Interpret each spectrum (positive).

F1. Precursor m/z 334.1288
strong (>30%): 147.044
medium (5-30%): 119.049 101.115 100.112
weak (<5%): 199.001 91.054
Tentative composition C17H20NO6+. Observed at 4.5 min.
Annotated peaks: m/z 147.044 C9H7O2+; m/z 119.049 C8H7O+

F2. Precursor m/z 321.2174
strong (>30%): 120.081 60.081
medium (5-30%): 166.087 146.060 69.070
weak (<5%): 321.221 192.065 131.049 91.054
Tentative composition C18H29N2O3+. Observed at 4.7 min.
Annotated peaks: m/z 192.065 C10H10NO3+; m/z 166.087 C9H12NO2+; m/z 146.060 C9H8NO+; m/z 120.081 C8H10N+; m/z 69.070 C5H9+; m/z 60.081 C3H10N+

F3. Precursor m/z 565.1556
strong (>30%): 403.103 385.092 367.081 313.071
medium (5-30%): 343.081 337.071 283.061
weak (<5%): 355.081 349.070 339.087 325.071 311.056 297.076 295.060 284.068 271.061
Ion C26H29O14+, likely [M+H]+ of C26H28O14; structure open. Class: Flavonoids. Observed at 4.4 min.
Annotated peaks: m/z 403.103 C20H19O9+; m/z 385.092 C20H17O8+; m/z 367.081 C20H15O7+; m/z 343.081 C18H15O7+; m/z 337.071 C19H13O6+; m/z 313.071 C17H13O6+; m/z 283.061 C16H11O5+

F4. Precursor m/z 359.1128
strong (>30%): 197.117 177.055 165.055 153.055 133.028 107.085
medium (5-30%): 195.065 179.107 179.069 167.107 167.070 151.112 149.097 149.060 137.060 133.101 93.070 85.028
The ion is C19H19O7+. Observed at 4.5 min.
Annotated peaks: m/z 195.065 C10H11O4+; m/z 179.107 C11H15O2+; m/z 179.069 C10H11O3+; m/z 177.055 C10H9O3+; m/z 167.070 C9H11O3+; m/z 165.055 C9H9O3+; m/z 153.055 C8H9O3+; m/z 149.097 C10H13O+; m/z 149.060 C9H9O2+; m/z 137.060 C8H9O2+; m/z 133.101 C10H13+; m/z 133.028 C8H5O2+; m/z 107.085 C8H11+; m/z 93.070 C7H9+; m/z 85.028 C4H5O2+

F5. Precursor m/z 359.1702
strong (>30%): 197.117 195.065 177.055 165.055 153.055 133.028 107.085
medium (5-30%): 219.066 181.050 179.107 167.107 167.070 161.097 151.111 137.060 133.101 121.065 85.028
Ion C17H27O8+, likely [M+H]+ of C17H26O8; structure open. Observed at 4.5 min.
Annotated peaks: m/z 197.117 C11H17O3+; m/z 195.065 C10H11O4+; m/z 181.050 C9H9O4+; m/z 179.107 C11H15O2+; m/z 177.055 C10H9O3+; m/z 167.107 C10H15O2+; m/z 167.070 C9H11O3+; m/z 165.055 C9H9O3+; m/z 161.097 C11H13O+; m/z 153.055 C8H9O3+; m/z 151.111 C10H15O+; m/z 137.060 C8H9O2+; m/z 133.101 C10H13+; m/z 133.028 C8H5O2+; m/z 121.065 C8H9O+; m/z 107.085 C8H11+; m/z 85.028 C4H5O2+

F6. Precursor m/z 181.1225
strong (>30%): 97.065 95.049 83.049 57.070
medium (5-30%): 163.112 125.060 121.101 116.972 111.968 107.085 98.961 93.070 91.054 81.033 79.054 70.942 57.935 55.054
Ion C11H17O2+, likely [M+H]+ of C11H16O2; structure open. Observed at 4.6 min.
Annotated peaks: m/z 163.112 C11H15O+ loss of H2O; m/z 125.060 C7H9O2+ loss of C4H8; m/z 121.101 C9H13+ loss of C2H4O2; m/z 107.085 C8H11+ loss of C3H6O2; m/z 97.065 C6H9O+ loss of C5H8O; m/z 95.049 C6H7O+ loss of C5H10O; m/z 93.070 C7H9+ loss of C4H8O2; m/z 91.054 C7H7+ loss of C4H10O2; m/z 83.049 C5H7O+ loss of C6H10O; m/z 81.033 C5H5O+; m/z 79.054 C6H7+; m/z 57.070 C4H9+; m/z 55.054 C4H7+

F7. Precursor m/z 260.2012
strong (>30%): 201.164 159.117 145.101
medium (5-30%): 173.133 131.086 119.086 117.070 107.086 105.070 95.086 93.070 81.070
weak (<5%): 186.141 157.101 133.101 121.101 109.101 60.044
The ion is C17H26NO+. Observed at 4.4 min.
Annotated peaks: m/z 201.164 C15H21+ loss of C2H5NO; m/z 173.133 C13H17+ loss of C4H9NO; m/z 159.117 C12H15+; m/z 145.101 C11H13+; m/z 133.101 C10H13+; m/z 131.086 C10H11+; m/z 121.101 C9H13+; m/z 119.086 C9H11+; m/z 117.070 C9H9+; m/z 109.101 C8H13+; m/z 107.086 C8H11+; m/z 105.070 C8H9+; m/z 95.086 C7H11+; m/z 93.070 C7H9+; m/z 81.070 C6H9+; m/z 60.044 C2H6NO+

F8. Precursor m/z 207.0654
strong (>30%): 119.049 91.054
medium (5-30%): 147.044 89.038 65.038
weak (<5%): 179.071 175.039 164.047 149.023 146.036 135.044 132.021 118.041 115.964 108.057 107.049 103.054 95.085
C11H12O5, seen as [M+H-H2O]+. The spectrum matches Sinapic acid, COc1cc(C=CC(=O)O)cc(OC)c1O (MSI level 2). (Cinnamic acids and derivatives). Observed at 4.6 min.
Annotated peaks: m/z 179.071 C10H11O3+ loss of CO; m/z 175.039 C10H7O3+ loss of CH4O; m/z 149.023 C8H5O3+ loss of C3H6O; m/z 147.044 C9H7O2+ coumaroyl acylium; m/z 135.044 C8H7O2+ loss of C3H4O2; m/z 119.049 C8H7O+ loss of C3H4O3; m/z 107.049 C7H7O+; m/z 103.054 C8H7+; m/z 91.054 C7H7+ benzyl/tropylium; m/z 89.038 C7H5+; m/z 65.038 C5H5+

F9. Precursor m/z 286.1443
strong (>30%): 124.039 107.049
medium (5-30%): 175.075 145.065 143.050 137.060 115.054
C17H19NO3, [M+H]+: Coclaurine or an isomer (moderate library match). COc1cc2c(cc1O)C(Cc1ccc(O)cc1)NCC2. Compound class: Organoheterocyclic compounds > Isoquinolines and derivatives. Observed at 4.6 min.
Annotated peaks: m/z 175.075 C11H11O2+; m/z 145.065 C10H9O+; m/z 143.050 C10H7O+; m/z 137.060 C8H9O2+; m/z 115.054 C9H7+; m/z 107.049 C7H7O+

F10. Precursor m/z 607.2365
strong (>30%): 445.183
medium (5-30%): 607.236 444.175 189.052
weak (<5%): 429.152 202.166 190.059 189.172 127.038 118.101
Ion C28H40NaO13+, likely [M+Na]+ of C28H40O13; structure open. Class: Lignan glycosides. Observed at 4.4 min.
Possible structures for C28H40O13 [M+Na]+ (probability): COc1cc(CC(CO)C(CO)Cc2cc(OC)c(OC3OC(CO)C(O)C(O)C3O)c(OC)c2)cc(OC)c1O, p=0.45; COCC(Cc1cc(OC)c(O)c(OC)c1)C(COC1OC(CO)C(O)C(O)C1O)Cc1cc(O)c(O)c(OC)c1, p=0.04; COc1cc(CC(CO)C(COC2OC(CO)C(O)C(O)C2O)Cc2cc(OC)c(O)c(OC)c2)cc(OC)c1O, p=0.03; other, p=0.48
Annotated peaks: m/z 607.236 precursor; m/z 445.183 C22H30NaO8+; m/z 444.175 C22H29NaO8+•; m/z 189.052 C9H10NaO3+

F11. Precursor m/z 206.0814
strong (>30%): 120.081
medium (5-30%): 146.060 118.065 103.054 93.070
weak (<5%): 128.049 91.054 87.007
The ion is C11H12NO3+. Observed at 4.5 min.
Possible structures for C11H11NO3 [M+H]+ (probability): 3-(2,3-dihydroindol-1-yl)-3-oxopropanoic acid, O=C(O)CC(=O)N1CCc2ccccc21, p=0.12; O=C(O)CC(=O)NC=Cc1ccccc1 (in silico), p=0.03; other, p=0.85
Annotated peaks: m/z 146.060 C9H8NO+ loss of C2H4O2; m/z 120.081 C8H10N+ loss of C3H2O3; m/z 118.065 C8H8N+ loss of C3H4O3; m/z 103.054 C8H7+; m/z 93.070 C7H9+; m/z 91.054 C7H7+

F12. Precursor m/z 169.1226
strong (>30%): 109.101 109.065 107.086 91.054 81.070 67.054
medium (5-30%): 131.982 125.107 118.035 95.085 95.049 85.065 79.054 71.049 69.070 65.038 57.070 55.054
The ion is C10H17O2+. Observed at 4.5 min.
Annotated peaks: m/z 109.101 C8H13+ loss of C2H4O2; m/z 109.065 C7H9O+ loss of C3H8O; m/z 107.086 C8H11+ loss of C2H6O2; m/z 95.085 C7H11+ loss of C3H6O2; m/z 95.049 C6H7O+ loss of C4H10O; m/z 91.054 C7H7+ loss of C3H10O2; m/z 85.065 C5H9O+ loss of C5H8O; m/z 81.070 C6H9+ loss of C4H8O2; m/z 79.054 C6H7+ loss of C4H10O2; m/z 71.049 C4H7O+ loss of C6H10O; m/z 69.070 C5H9+; m/z 67.054 C5H7+; m/z 65.038 C5H5+; m/z 57.070 C4H9+; m/z 55.054 C4H7+

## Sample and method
Species: Piper
Mass spectrometer: Orbitrap ID-X
Preparation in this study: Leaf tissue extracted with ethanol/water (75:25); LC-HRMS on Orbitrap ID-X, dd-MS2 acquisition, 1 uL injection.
Material: leaf
Extract: ethanol/water 75:25
Method: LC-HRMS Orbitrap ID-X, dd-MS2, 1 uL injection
Dataset: Piper Plants LC-HRMS Screening
